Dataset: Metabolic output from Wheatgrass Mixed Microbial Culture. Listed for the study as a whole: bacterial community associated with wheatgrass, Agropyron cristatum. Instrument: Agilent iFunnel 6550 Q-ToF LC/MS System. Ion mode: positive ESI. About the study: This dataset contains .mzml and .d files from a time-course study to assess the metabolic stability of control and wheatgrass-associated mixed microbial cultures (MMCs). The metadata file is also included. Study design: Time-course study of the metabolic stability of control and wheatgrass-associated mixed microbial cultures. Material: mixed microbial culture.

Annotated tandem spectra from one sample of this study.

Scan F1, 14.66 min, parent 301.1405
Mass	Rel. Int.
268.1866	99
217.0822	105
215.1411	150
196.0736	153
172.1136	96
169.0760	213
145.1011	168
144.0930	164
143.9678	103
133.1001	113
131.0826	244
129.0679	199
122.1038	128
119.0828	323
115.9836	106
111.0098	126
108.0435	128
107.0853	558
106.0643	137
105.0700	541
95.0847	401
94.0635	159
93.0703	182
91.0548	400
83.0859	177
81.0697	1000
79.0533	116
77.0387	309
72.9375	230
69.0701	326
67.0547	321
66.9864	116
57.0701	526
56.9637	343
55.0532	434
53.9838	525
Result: Likely formula C16H22O4 ([M+Na]+, ion C16H22NaO4+). (p = 0.91).
Candidates for C16H22O4 [M+Na]+, with the chance of each: 4% [4-(3-methylbutanoyloxy)phenyl] 3-methylbutanoate, CC(C)CC(=O)Oc1ccc(OC(=O)CC(C)C)cc1; 3% [2-(3-methylbutanoyloxy)phenyl] 3-methylbutanoate, CC(C)CC(=O)Oc1ccccc1OC(=O)CC(C)C; 3% [2-(3-methylbutanoyloxy)phenyl] pentanoate, CCCCC(=O)Oc1ccccc1OC(=O)CC(C)C; 90% something else
Peak assignments: 217.0822 C11H14NaO3+; 215.1411 C13H20NaO+; 196.0736 C10H12O4+•; 145.1011 C11H13+; 144.0930 C11H12+•; 133.1001 C10H13+; 107.0853 C8H11+; 105.0700 C8H9+; 95.0847 C7H11+; 93.0703 C7H9+; 91.0548 C7H7+; 83.0859 C6H11+; 81.0697 C6H9+; 79.0533 C6H7+; 77.0387 C6H5+; 69.0701 C5H9+; 67.0547 C5H7+; 57.0701 C4H9+; 55.0532 C4H7+

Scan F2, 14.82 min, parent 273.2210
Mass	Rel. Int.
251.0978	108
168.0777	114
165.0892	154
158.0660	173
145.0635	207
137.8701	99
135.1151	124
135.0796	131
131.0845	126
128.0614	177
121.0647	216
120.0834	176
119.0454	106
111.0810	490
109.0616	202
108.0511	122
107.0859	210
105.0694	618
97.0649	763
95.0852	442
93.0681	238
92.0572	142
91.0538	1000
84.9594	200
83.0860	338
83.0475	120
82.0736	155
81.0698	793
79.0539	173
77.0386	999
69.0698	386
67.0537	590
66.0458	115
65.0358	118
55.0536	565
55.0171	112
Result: Likely formula C19H28O ([M+H]+, ion C19H29O+). (p = 0.91).
Peak assignments: 135.0796 C9H11O+; 131.0845 C10H11+; 128.0614 C10H8+•; 121.0647 C8H9O+; 111.0810 C7H11O+; 107.0859 C8H11+; 105.0694 C8H9+; 97.0649 C6H9O+; 95.0852 C7H11+; 91.0538 C7H7+; 83.0860 C6H11+; 81.0698 C6H9+; 79.0539 C6H7+; 77.0386 C6H5+; 69.0698 C5H9+; 67.0537 C5H7+; 55.0536 C4H7+; 55.0171 C3H3O+

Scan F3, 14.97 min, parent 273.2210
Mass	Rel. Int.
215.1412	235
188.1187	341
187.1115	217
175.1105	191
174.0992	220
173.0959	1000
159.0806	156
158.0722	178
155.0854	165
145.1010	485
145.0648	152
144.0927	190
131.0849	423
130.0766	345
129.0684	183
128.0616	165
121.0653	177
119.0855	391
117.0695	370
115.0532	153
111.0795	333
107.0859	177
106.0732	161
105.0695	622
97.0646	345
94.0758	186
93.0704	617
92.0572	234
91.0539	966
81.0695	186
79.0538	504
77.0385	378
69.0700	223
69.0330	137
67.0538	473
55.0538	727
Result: Likely formula C19H28O ([M+H]+, ion C19H29O+). (p = 0.93).
Peak assignments: 188.1187 C13H16O+•; 187.1115 C13H15O+; 175.1105 C12H15O+; 173.0959 C12H13O+; 159.0806 C11H11O+; 145.1010 C11H13+; 145.0648 C10H9O+; 144.0927 C11H12+•; 131.0849 C10H11+; 130.0766 C10H10+•; 128.0616 C10H8+•; 121.0653 C8H9O+; 119.0855 C9H11+; 117.0695 C9H9+; 115.0532 C9H7+; 111.0795 C7H11O+; 107.0859 C8H11+; 105.0695 C8H9+; 97.0646 C6H9O+; 93.0704 C7H9+; 91.0539 C7H7+; 81.0695 C6H9+; 79.0538 C6H7+; 77.0385 C6H5+; 69.0700 C5H9+; 69.0330 C4H5O+; 67.0538 C5H7+; 55.0538 C4H7+

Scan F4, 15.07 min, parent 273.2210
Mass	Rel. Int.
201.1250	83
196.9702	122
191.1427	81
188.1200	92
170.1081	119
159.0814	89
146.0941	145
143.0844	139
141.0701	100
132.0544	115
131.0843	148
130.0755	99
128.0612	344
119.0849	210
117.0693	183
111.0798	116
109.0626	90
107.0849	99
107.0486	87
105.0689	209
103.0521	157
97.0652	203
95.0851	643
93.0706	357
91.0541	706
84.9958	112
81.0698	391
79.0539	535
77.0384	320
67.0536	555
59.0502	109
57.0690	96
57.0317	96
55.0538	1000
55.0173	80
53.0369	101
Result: Likely formula C19H28O ([M+H]+, ion C19H29O+). (p = 0.92).
Peak assignments: 191.1427 C13H19O+; 170.1081 C13H14+•; 143.0844 C11H11+; 141.0701 C11H9+; 128.0612 C10H8+•; 119.0849 C9H11+; 117.0693 C9H9+; 111.0798 C7H11O+; 107.0849 C8H11+; 107.0486 C7H7O+; 105.0689 C8H9+; 97.0652 C6H9O+; 95.0851 C7H11+; 93.0706 C7H9+; 91.0541 C7H7+; 81.0698 C6H9+; 79.0539 C6H7+; 77.0384 C6H5+; 67.0536 C5H7+; 57.0690 C4H9+; 55.0538 C4H7+; 55.0173 C3H3O+

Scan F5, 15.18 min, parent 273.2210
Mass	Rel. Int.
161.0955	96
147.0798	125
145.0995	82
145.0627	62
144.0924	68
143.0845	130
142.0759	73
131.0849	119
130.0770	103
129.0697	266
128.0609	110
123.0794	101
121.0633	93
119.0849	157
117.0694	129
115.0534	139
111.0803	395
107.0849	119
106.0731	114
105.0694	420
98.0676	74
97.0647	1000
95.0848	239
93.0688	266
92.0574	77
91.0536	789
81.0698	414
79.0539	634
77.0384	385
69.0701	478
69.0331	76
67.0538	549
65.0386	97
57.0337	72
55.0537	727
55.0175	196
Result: Composition C19H29O+; not identified further. (p = 1.00).
Peak assignments: 161.0955 C11H13O+; 147.0798 C10H11O+; 143.0845 C11H11+; 131.0849 C10H11+; 130.0770 C10H10+•; 129.0697 C10H9+; 128.0609 C10H8+•; 123.0794 C8H11O+; 119.0849 C9H11+; 117.0694 C9H9+; 115.0534 C9H7+; 111.0803 C7H11O+; 107.0849 C8H11+; 105.0694 C8H9+; 97.0647 C6H9O+; 95.0848 C7H11+; 93.0688 C7H9+; 91.0536 C7H7+; 81.0698 C6H9+; 79.0539 C6H7+; 77.0384 C6H5+; 69.0701 C5H9+; 69.0331 C4H5O+; 67.0538 C5H7+; 65.0386 C5H5+; 57.0337 C3H5O+; 55.0537 C4H7+; 55.0175 C3H3O+

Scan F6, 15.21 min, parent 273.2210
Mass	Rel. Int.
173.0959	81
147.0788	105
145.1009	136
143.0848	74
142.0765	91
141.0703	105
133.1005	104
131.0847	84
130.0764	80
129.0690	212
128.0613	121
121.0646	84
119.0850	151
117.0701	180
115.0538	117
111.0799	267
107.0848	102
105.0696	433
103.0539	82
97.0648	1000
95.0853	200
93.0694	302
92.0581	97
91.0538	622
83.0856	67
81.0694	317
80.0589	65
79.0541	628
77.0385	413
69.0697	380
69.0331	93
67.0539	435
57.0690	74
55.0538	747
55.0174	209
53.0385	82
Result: Composition C19H29O+; not identified further. (p = 1.00).
Peak assignments: 173.0959 C12H13O+; 145.1009 C11H13+; 143.0848 C11H11+; 141.0703 C11H9+; 133.1005 C10H13+; 131.0847 C10H11+; 129.0690 C10H9+; 128.0613 C10H8+•; 121.0646 C8H9O+; 119.0850 C9H11+; 117.0701 C9H9+; 115.0538 C9H7+; 111.0799 C7H11O+; 107.0848 C8H11+; 105.0696 C8H9+; 103.0539 C8H7+; 97.0648 C6H9O+; 95.0853 C7H11+; 93.0694 C7H9+; 91.0538 C7H7+; 83.0856 C6H11+; 81.0694 C6H9+; 79.0541 C6H7+; 77.0385 C6H5+; 69.0697 C5H9+; 69.0331 C4H5O+; 67.0539 C5H7+; 57.0690 C4H9+; 55.0538 C4H7+; 55.0174 C3H3O+; 53.0385 C4H5+

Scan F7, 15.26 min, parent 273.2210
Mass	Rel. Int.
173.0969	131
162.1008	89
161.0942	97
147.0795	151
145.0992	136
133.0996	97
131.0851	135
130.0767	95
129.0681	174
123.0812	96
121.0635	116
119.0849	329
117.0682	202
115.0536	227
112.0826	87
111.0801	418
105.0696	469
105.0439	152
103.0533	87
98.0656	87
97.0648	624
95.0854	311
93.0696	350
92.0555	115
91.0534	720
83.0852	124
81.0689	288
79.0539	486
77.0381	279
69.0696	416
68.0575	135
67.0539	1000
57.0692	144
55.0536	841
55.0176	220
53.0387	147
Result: Likely formula C19H28O ([M+H]+, ion C19H29O+). (p = 0.95).
Peak assignments: 147.0795 C10H11O+; 131.0851 C10H11+; 123.0812 C8H11O+; 119.0849 C9H11+; 115.0536 C9H7+; 111.0801 C7H11O+; 105.0696 C8H9+; 103.0533 C8H7+; 97.0648 C6H9O+; 95.0854 C7H11+; 93.0696 C7H9+; 91.0534 C7H7+; 83.0852 C6H11+; 81.0689 C6H9+; 79.0539 C6H7+; 77.0381 C6H5+; 69.0696 C5H9+; 67.0539 C5H7+; 57.0692 C4H9+; 55.0536 C4H7+; 55.0176 C3H3O+; 53.0387 C4H5+
